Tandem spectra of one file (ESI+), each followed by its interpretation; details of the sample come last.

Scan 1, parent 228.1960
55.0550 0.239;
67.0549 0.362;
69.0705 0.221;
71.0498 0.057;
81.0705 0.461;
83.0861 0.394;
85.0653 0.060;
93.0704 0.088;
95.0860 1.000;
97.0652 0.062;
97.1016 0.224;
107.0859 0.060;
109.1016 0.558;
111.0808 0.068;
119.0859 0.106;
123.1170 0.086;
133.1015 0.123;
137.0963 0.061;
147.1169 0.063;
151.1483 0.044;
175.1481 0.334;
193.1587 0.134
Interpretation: Ion formula C13H26NO2+; adduct and structure open. Confidence 1.00. RT 522 s.
Peaks: m/z 55.0550 C4H7+; m/z 67.0549 C5H7+; m/z 69.0705 C5H9+; m/z 71.0498 C4H7O+; m/z 81.0705 C6H9+; m/z 83.0861 C6H11+; m/z 85.0653 C5H9O+; m/z 93.0704 C7H9+; m/z 95.0860 C7H11+; m/z 97.0652 C6H9O+; m/z 97.1016 C7H13+; m/z 107.0859 C8H11+; m/z 109.1016 C8H13+; m/z 111.0808 C7H11O+; m/z 119.0859 C9H11+; m/z 123.1170 C9H15+; m/z 133.1015 C10H13+; m/z 147.1169 C11H15+; m/z 151.1483 C11H19+; m/z 175.1481 C13H19+; m/z 193.1587 C13H21O+

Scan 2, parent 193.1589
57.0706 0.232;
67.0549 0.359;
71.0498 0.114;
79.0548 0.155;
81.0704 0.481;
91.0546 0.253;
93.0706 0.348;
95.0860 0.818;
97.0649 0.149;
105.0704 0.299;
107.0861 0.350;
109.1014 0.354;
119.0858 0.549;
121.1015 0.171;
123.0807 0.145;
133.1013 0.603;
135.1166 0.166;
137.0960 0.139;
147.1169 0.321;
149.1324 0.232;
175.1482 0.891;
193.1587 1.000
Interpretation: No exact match. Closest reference: 12-Hydroxy lauric acid, O=C(O)CCCCCCCCCCCO ([M+H-2H2O]+ 181.1587), shifted by +12.0000 (+C). Ion formula C13H21O+. RT 523 s.
Peaks: m/z 57.0706 C4H9+; m/z 67.0549 C5H7+; m/z 71.0498 C4H7O+; m/z 79.0548 C6H7+; m/z 81.0704 C6H9+; m/z 91.0546 C7H7+; m/z 93.0706 C7H9+; m/z 95.0860 C7H11+; m/z 97.0649 C6H9O+; m/z 105.0704 C8H9+; m/z 107.0861 C8H11+; m/z 109.1014 C8H13+; m/z 119.0858 C9H11+; m/z 121.1015 C9H13+; m/z 123.0807 C8H11O+; m/z 133.1013 C10H13+; m/z 135.1166 C10H15+; m/z 137.0960 C9H13O+; m/z 147.1169 C11H15+; m/z 149.1324 C11H17+; m/z 175.1482 C13H19+; m/z 193.1587 C13H21O+ (precursor)

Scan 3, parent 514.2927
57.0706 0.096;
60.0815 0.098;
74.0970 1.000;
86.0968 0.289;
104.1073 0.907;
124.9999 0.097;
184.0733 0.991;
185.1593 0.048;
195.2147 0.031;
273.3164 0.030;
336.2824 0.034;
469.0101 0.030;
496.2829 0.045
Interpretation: LPC 18:5, C26H44NO7P, [M+H]+; lysophosphatidylcholine by its class-specific fragments. RT 526 s.
Peaks: m/z 57.0706 C4H9+; m/z 60.0815 C3H10N+; m/z 74.0970 C4H12N+; m/z 86.0968 C5H12N+; m/z 104.1073 C5H14NO+; m/z 124.9999 C2H6O4P+; m/z 184.0733 C5H15NO4P+; m/z 496.2829 C26H43NO6P+

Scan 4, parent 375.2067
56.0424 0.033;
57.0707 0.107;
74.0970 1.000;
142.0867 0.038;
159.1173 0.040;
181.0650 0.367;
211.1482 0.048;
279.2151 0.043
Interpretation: Formula C24H26N2O2 ([M+H]+), rings plus double bonds: 13. No structure assigned. RT 527 s.
Peaks: m/z 57.0707 C4H9+; m/z 74.0970 C4H12N+; m/z 159.1173 C12H15+; m/z 181.0650 C13H9O+; m/z 211.1482 C16H19+

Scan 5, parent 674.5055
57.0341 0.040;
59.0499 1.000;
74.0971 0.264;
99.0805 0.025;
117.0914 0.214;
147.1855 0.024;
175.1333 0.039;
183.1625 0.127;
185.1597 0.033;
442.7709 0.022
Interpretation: Ion formula C33H72NO12+; adduct and structure open. Likely class: Organooxygen compounds. Confidence 0.97. RT 531 s.
Peaks: m/z 59.0499 C3H7O+; m/z 117.0914 C6H13O2+

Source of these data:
Source given for the study: environmental samples
Mass spectrometer: Q Exactive
Sample: method: LC-MS/MS positive mode, Q Exactive; setting: CTD cast seawater; material: seawater dissolved organic matter (PPL extract)
Data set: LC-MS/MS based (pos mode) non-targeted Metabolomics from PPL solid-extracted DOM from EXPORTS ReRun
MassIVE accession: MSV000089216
